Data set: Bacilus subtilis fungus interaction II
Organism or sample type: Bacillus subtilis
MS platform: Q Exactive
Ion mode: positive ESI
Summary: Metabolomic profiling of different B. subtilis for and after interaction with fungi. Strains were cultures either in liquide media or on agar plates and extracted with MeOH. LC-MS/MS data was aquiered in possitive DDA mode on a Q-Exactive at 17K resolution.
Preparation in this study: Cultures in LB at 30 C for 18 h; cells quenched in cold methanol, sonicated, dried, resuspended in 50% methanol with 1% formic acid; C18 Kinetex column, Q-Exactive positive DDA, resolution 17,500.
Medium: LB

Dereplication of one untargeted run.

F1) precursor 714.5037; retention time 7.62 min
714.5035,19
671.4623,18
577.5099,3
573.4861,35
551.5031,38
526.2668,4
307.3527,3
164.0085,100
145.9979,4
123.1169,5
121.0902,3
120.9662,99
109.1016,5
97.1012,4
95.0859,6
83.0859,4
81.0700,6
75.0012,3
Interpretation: Ion C37H74NNaO8P+, likely [M+Na]+ of C37H74NO8P; structure open. Class: Glycerophospholipids.
Annotated peaks: 81.0700: C6H9+; 95.0859: C7H11+; 109.1016: C8H13+; 123.1169: C9H15+; 145.9979: C2H6NNaO3P+; 164.0085: C2H8NNaO4P+; 573.4861: C35H66NaO4+; 671.4623: C35H69NaO8P+ loss of C2H5N; 714.5035: C37H74NNaO8P+ precursor

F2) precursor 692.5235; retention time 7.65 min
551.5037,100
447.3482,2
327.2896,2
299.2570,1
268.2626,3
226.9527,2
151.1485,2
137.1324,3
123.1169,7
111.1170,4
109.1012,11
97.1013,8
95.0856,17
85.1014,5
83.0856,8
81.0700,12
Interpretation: PE 32:0, C37H74NO8P, [M+H]+; phosphatidylethanolamine by its class-specific fragments.
Annotated peaks: 81.0700: C6H9+; 83.0856: C6H11+; 85.1014: C6H13+; 95.0856: C7H11+; 97.1013: C7H13+; 109.1012: C8H13+; 111.1170: C8H15+; 123.1169: C9H15+; 551.5037: C35H67O4+

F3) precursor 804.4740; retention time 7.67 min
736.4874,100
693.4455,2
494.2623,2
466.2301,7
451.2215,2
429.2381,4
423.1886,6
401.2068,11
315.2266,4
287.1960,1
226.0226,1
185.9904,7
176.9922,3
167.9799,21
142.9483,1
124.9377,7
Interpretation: No confident match or formula.

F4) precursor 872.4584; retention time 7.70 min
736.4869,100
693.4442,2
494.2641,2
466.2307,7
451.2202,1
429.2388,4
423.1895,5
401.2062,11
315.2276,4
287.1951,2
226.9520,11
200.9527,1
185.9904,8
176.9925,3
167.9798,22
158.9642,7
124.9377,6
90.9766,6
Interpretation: Not annotated.

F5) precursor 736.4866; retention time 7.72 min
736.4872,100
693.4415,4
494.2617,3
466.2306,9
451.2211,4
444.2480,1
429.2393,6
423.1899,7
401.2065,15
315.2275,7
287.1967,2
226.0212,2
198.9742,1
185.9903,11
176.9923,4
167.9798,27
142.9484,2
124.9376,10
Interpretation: No annotation.

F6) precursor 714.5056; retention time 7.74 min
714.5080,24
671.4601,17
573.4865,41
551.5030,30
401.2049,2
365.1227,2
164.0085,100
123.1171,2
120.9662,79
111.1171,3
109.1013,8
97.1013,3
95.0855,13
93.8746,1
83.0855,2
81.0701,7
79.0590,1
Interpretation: Ion C37H74NNaO8P+, likely [M+Na]+ of C37H74NO8P; structure open. Class: Glycerophospholipids.
Annotated peaks: 81.0701: C6H9+; 95.0855: C7H11+; 109.1013: C8H13+; 164.0085: C2H8NNaO4P+; 573.4865: C35H66NaO4+; 671.4601: C35H69NaO8P+ loss of C2H5N; 714.5080: C37H74NNaO8P+ precursor

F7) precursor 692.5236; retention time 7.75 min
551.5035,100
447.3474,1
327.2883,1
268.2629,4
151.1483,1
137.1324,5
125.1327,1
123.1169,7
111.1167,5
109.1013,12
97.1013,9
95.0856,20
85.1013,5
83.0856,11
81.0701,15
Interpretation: [M+H]+ of PE 32:0, C37H74NO8P (rule-based lipid annotation).
Annotated peaks: 81.0701: C6H9+; 83.0856: C6H11+; 85.1013: C6H13+; 95.0856: C7H11+; 97.1013: C7H13+; 109.1013: C8H13+; 111.1167: C8H15+; 123.1169: C9H15+; 137.1324: C10H17+; 268.2629: C17H34NO+; 551.5035: C35H67O4+
